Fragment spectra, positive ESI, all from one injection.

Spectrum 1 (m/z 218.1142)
  mass=72.0451, height=14 "C3H6NO+ (loss of C5H10N2O3)"
  mass=88.0399, height=18 "C3H6NO2+ (loss of C5H10N2O2)"
  mass=101.0715, height=8 "C4H9N2O+ (loss of C4H7NO3)"
  mass=130.0501, height=14 "C5H8NO3+ (loss of C3H8N2O)"
  mass=159.0765, height=100 "C6H11N2O3+ (loss of C2H5NO)"
  mass=160.0802, height=4
  mass=218.1140, height=6 "C8H16N3O4+ precursor"
Assignment: Ion C8H16N3O4+, likely [M+H]+ of C8H15N3O4; structure open. Class: Carboxylic acids and derivatives. Confidence 0.99. Retention time: 96 s.
Candidates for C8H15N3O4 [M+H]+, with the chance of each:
  5-amino-2-[(3-amino-3-oxopropyl)amino]-5-oxopentanoic acid, NC(=O)CCNC(CCC(N)=O)C(=O)O (0.14)
  CC(CC(N)=O)NC(CC(N)=O)C(=O)O (0.10)
  2-[bis(3-amino-3-oxopropyl)amino]acetic acid, NC(=O)CCN(CCC(N)=O)CC(=O)O (0.08)
  other (0.68)

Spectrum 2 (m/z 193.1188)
  mass=59.0500, height=3
  mass=72.0452, height=4 "C3H6NO+ (loss of C4H11NO3)"
  mass=84.0451, height=4 "C4H6NO+ (loss of C3H11NO3)"
  mass=86.0607, height=3
  mass=89.0716, height=6 "C3H9N2O+ (loss of C4H8O3)"
  mass=98.0970, height=14 "C6H12N+ (loss of CH5NO4)"
  mass=101.0715, height=7 "C4H9N2O+ (loss of C3H8O3)"
  mass=104.0712, height=3
  mass=116.0710, height=11 "C5H10NO2+ (loss of C2H7NO2)"
  mass=116.1075, height=5 "C6H14NO+ (loss of CH3NO3)"
  mass=134.0814, height=100 "C5H12NO3+ (loss of C2H5NO)"
  mass=135.0849, height=4
  mass=156.1385, height=8
  mass=174.1490, height=26
  mass=175.1526, height=5
  mass=193.1186, height=32 "C7H17N2O4+ precursor"
Assignment: Ion C7H17N2O4+, likely [M+H]+ of C7H16N2O4; structure open. Class: Carboxylic acids and derivatives. Confidence 0.98. Retention time: 99 s.
Candidates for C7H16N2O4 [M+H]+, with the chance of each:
  NC(=O)CCNC(CO)(CO)CO (0.40)
  NC(=O)CCNCC(O)C(O)CO (in silico) (0.03)
  other (0.57)

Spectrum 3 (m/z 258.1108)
  mass=60.0817, height=4 "C3H10N+ (loss of C5H11O6P)"
  mass=86.0971, height=11 "C5H12N+ (loss of C3H9O6P)"
  mass=102.0921, height=20 "C5H12NO+ (loss of C3H9O5P)"
  mass=104.1077, height=100 "C5H14NO+ (loss of C3H7O5P)"
  mass=105.1111, height=4
  mass=111.0446, height=4
  mass=113.0604, height=15 "C6H9O2+ (loss of C2H12NO4P)"
  mass=125.0002, height=13 "C2H6O4P+ (loss of C6H15NO2)"
  mass=184.0735, height=13
  mass=198.1859, height=61
  mass=258.1132, height=21 "C8H21NO6P+ precursor"
Assignment: Ion formula C8H21NO6P+; adduct and structure open. Confidence 1.00. Retention time: 106 s.

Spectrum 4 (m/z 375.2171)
  mass=59.0613, height=96
  mass=85.0291, height=20
  mass=88.1129, height=19
  mass=107.0860, height=15 "C8H11+"
  mass=121.0653, height=28 "C8H9O+"
  mass=135.0809, height=71 "C9H11O+"
  mass=147.0807, height=14 "C10H11O+"
  mass=159.0807, height=20 "C11H11O+"
  mass=161.0964, height=100 "C11H13O+"
  mass=173.0967, height=16 "C12H13O+"
  mass=185.0966, height=54 "C13H13O+ (loss of C9H18O4)"
  mass=187.1123, height=42 "C13H15O+ (loss of C9H16O4)"
  mass=211.1120, height=35 "C15H15O+ (loss of C7H16O4)"
  mass=213.1282, height=14 "C15H17O+ (loss of C7H14O4)"
  mass=237.1277, height=16
  mass=239.1427, height=12 "C17H19O+ (loss of C5H12O4)"
  mass=251.1437, height=23
  mass=253.1590, height=48 "C18H21O+ (loss of C4H10O4)"
  mass=263.1432, height=12 "C19H19O+ (loss of C3H12O4)"
  mass=265.1596, height=11 "C19H21O+ (loss of C3H10O4)"
  mass=279.1747, height=27 "C20H23O+ (loss of C2H8O4)"
  mass=280.1821, height=17
  mass=303.1758, height=19 "C22H23O+ (loss of H8O4)"
  mass=321.1856, height=30 "C22H25O2+ (loss of 3 H2O)"
  mass=339.1959, height=36 "C22H27O3+ (loss of 2 H2O)"
  mass=357.2065, height=75 "C22H29O4+ (loss of H2O)"
  mass=358.2100, height=16
  mass=375.2179, height=13 "C22H31O5+ precursor"
Assignment: Level 2: methylprednisolone | C22H30O5 | [M+H]+ | CC1CC2C(C(O)CC3(C)C2CCC3(O)C(=O)CO)C2(C)C=CC(=O)C=C12 Could also be CC1=C2CC(=O)C=CC2(C)C2C(O)CC3(C)C(CCC3(O)C(=O)CO)C2C1. Belongs to Steroids and steroid derivatives. Retention time: 108 s.

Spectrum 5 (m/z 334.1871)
  mass=57.0344, height=9 "C3H5O+"
  mass=59.0500, height=11 "C3H7O+"
  mass=59.0613, height=41
  mass=67.0550, height=11 "C5H7+"
  mass=69.0707, height=28 "C5H9+"
  mass=71.0499, height=8 "C4H7O+"
  mass=79.0551, height=27 "C6H7+"
  mass=85.0290, height=10 "C4H5O2+"
  mass=85.0657, height=21 "C5H9O+"
  mass=88.1129, height=24
  mass=93.0710, height=9 "C7H9+"
  mass=95.0862, height=30 "C7H11+"
  mass=97.0654, height=100 "C6H9O+"
  mass=99.0448, height=48 "C5H7O2+"
  mass=99.0812, height=22 "C6H11O+"
  mass=101.0603, height=50 "C5H9O2+"
  mass=109.0653, height=33 "C7H9O+"
  mass=111.0448, height=10 "C6H7O2+"
  mass=111.0810, height=11 "C7H11O+"
  mass=113.0603, height=51 "C6H9O2+"
  mass=115.0760, height=22 "C6H11O2+"
  mass=123.0810, height=29 "C8H11O+"
  mass=128.0713, height=10
  mass=131.0706, height=28 "C6H11O3+"
  mass=169.0865, height=11 "C9H13O3+ (loss of C6H15NO4)"
  mass=171.1013, height=9 "C9H15O3+ (loss of C6H13NO4)"
  mass=255.1130, height=20
  mass=334.1873, height=26 "C15H28NO7+ precursor"
Assignment: Ion formula C15H28NO7+; adduct and structure open. Confidence 0.97. Retention time: 112 s.

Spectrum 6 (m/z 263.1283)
  mass=55.0187, height=11 "C3H3O+"
  mass=55.0552, height=21 "C4H7+"
  mass=67.0551, height=11 "C5H7+ (loss of C10H12O4)"
  mass=69.0343, height=56 "C4H5O+ (loss of C11H14O3)"
  mass=71.0500, height=27 "C4H7O+ (loss of C11H12O3)"
  mass=83.0498, height=73 "C5H7O+ (loss of C10H12O3)"
  mass=85.0291, height=42 "C4H5O2+ (loss of C11H14O2)"
  mass=85.0653, height=18 "C5H9O+ (loss of C10H10O3)"
  mass=95.0496, height=35 "C6H7O+ (loss of C9H12O3)"
  mass=107.0864, height=23 "C8H11+ (loss of C7H8O4)"
  mass=111.0445, height=56 "C6H7O2+ (loss of C9H12O2)"
  mass=113.0602, height=88 "C6H9O2+ (loss of C9H10O2)"
  mass=119.0858, height=51 "C9H11+ (loss of C6H8O4)"
  mass=129.0552, height=20 "C6H9O3+ (loss of C9H10O)"
  mass=133.0652, height=100 "C9H9O+ (loss of C6H10O3)"
  mass=133.1013, height=21 "C10H13+ (loss of C5H6O4)"
  mass=135.0808, height=27 "C9H11O+ (loss of C6H8O3)"
  mass=145.1012, height=41 "C11H13+ (loss of C4H6O4)"
  mass=157.1015, height=32 "C12H13+ (loss of C3H6O4)"
  mass=171.1169, height=12 "C13H15+ (loss of C2H4O4)"
  mass=173.0964, height=9 "C12H13O+ (loss of C3H6O3)"
  mass=181.1012, height=11 "C14H13+ (loss of CH6O4)"
  mass=185.0962, height=8 "C13H13O+ (loss of C2H6O3)"
  mass=199.1119, height=20 "C14H15O+ (loss of CH2O2 + H2O)"
  mass=203.1071, height=26 "C13H15O2+ (loss of C2H4O2)"
  mass=214.2161, height=19
  mass=219.1750, height=20
  mass=263.1278, height=50 "C15H19O4+ precursor"
Assignment: Ion formula C15H19O4+; adduct and structure open. Confidence 0.99. Retention time: 128 s.

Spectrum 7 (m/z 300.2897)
  mass=57.0708, height=3 "C4H9+"
  mass=69.0344, height=3 "C4H5O+"
  mass=70.0659, height=3 "C4H8N+"
  mass=71.0860, height=1 "C5H11+"
  mass=83.9631, height=1
  mass=84.0814, height=1 "C5H10N+"
  mass=89.0606, height=1
  mass=91.9282, height=2
  mass=91.9341, height=3
  mass=98.9762, height=1
  mass=106.0655, height=5
  mass=107.0860, height=1 "C8H11+ (loss of C10H27NO2)"
  mass=114.0922, height=6 "C6H12NO+ (loss of C12H26O)"
  mass=132.1023, height=15 "C6H14NO2+ (loss of C12H24)"
  mass=135.0808, height=1
  mass=162.1506, height=1 "C8H20NO2+ (loss of C10H18)"
  mass=198.8931, height=1
  mass=254.9264, height=1
  mass=300.2902, height=100 "C18H38NO2+ precursor"
Assignment: Ion formula C18H38NO2+; adduct and structure open. Confidence 1.00. Retention time: 135 s.
Candidates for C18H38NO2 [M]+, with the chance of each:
  2-(4-dodecylmorpholin-4-ium-4-yl)ethanol, CCCCCCCCCCCC[N+]1(CCO)CCOCC1 (0.30)
  other (0.70)

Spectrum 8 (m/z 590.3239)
  mass=59.0613, height=6
  mass=60.0817, height=6 "C3H10N+"
  mass=86.0972, height=32 "C5H12N+"
  mass=91.9315, height=3
  mass=104.1076, height=97 "C5H14NO+"
  mass=125.0001, height=11
  mass=146.9821, height=12 "C2H5NaO4P+"
  mass=184.0737, height=100
  mass=185.0769, height=5
  mass=518.3248, height=4
  mass=531.2492, height=23 "C27H41NaO7P+ (loss of C3H9N)"
  mass=532.2540, height=4
Assignment: Ion formula C30H50NNaO7P+; adduct and structure open. Class: Glycerophospholipids. Confidence 0.97. Retention time: 184 s.

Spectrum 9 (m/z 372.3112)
  mass=57.0709, height=12 "C4H9+"
  mass=59.0613, height=11
  mass=69.0707, height=5 "C5H9+"
  mass=71.0864, height=12 "C5H11+"
  mass=81.0707, height=4 "C6H9+"
  mass=83.0864, height=11 "C6H11+"
  mass=85.0292, height=100 "C4H5O2+"
  mass=85.1020, height=6 "C6H13+"
  mass=91.9326, height=19
  mass=95.0863, height=13 "C7H11+"
  mass=97.1020, height=7 "C7H13+"
  mass=109.1020, height=5 "C8H13+"
  mass=111.1173, height=3
  mass=113.0961, height=4
  mass=123.1175, height=4
  mass=144.1022, height=3
  mass=299.2598, height=12 "C18H35O3+ (loss of C3H7NO)"
  mass=355.2845, height=30 "C21H39O4+ (loss of NH3)"
  mass=372.3110, height=46 "C21H42NO4+ precursor"
Assignment: Ion formula C21H42NO4+; adduct and structure open. Class: Fatty Acyls. Confidence 0.99. Retention time: 190 s.

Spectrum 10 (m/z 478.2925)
  mass=59.0613, height=16
  mass=62.0609, height=25 "C2H8NO+"
  mass=67.0550, height=13 "C5H7+"
  mass=69.0708, height=10 "C5H9+"
  mass=81.0706, height=14 "C6H9+"
  mass=83.0864, height=4 "C6H11+"
  mass=88.1128, height=44 "C5H14N+"
  mass=91.9284, height=3
  mass=91.9343, height=6
  mass=93.0707, height=4 "C7H9+"
  mass=95.0863, height=18 "C7H11+"
  mass=98.9849, height=4 "H4O4P+"
  mass=109.1020, height=4
  mass=121.1019, height=3
  mass=123.1174, height=3
  mass=155.0109, height=3
  mass=263.2377, height=4
  mass=306.2801, height=10 "C20H36NO+ (loss of C3H9O6P)"
  mass=337.2740, height=100 "C21H37O3+ (loss of C2H8NO4P)"
  mass=338.2787, height=9
  mass=460.2823, height=23 "C23H43NO6P+ (loss of H2O)"
  mass=478.2921, height=21 "C23H45NO7P+ precursor"
Assignment: [M+H]+ of LPE 18:2, C23H44NO7P (rule-based lipid annotation). The chain is known only by its carbons and double bonds. Retention time: 213 s.

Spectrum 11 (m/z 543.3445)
  mass=59.0612, height=100 "C2H7N2+"
  mass=86.0971, height=7 "C5H12N+"
  mass=104.1076, height=17 "C5H14NO+"
  mass=184.0736, height=21
Assignment: Ion formula C31H47N2O6+; adduct and structure open. This ion alone may not settle the call. Confidence 0.95. Retention time: 219 s.

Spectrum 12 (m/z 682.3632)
  mass=57.0708, height=9 "C4H9+"
  mass=59.0613, height=5 "C2H7N2+"
  mass=83.0499, height=16 "C5H7O+"
  mass=91.9310, height=29
  mass=91.9362, height=6
  mass=147.1169, height=17 "C11H15+"
  mass=150.8172, height=4
  mass=175.0159, height=5
  mass=237.2509, height=5
  mass=239.0467, height=7
  mass=337.0232, height=47
  mass=393.0872, height=17
  mass=469.1194, height=7 "C23H14FN8O3+"
  mass=486.2772, height=5
  mass=525.1779, height=34 "C27H22FN8O3+ (loss of C10H23N)"
  mass=526.1776, height=4 "C26H21FN9O3+ (loss of C11H24)"
  mass=581.2443, height=78 "C31H30FN8O3+ (loss of C6H15N)"
  mass=582.2451, height=16
  mass=637.3063, height=100 "C35H38FN8O3+ (loss of C2H7N)"
  mass=638.3117, height=16
  mass=682.3633, height=71 "C37H45FN9O3+ precursor"
Assignment: Formula only (level 4): C37H44FN9O3, [M+H]+. Retention time: 250 s.

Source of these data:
Organism or sample type: Homo sapiens
Instrument: Q-Exactive
Preparation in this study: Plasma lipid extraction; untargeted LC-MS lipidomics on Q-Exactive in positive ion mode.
Clinical group: early-stage lung cancer
Material: plasma
Method: positive mode LC-MS, Q-Exactive
Study: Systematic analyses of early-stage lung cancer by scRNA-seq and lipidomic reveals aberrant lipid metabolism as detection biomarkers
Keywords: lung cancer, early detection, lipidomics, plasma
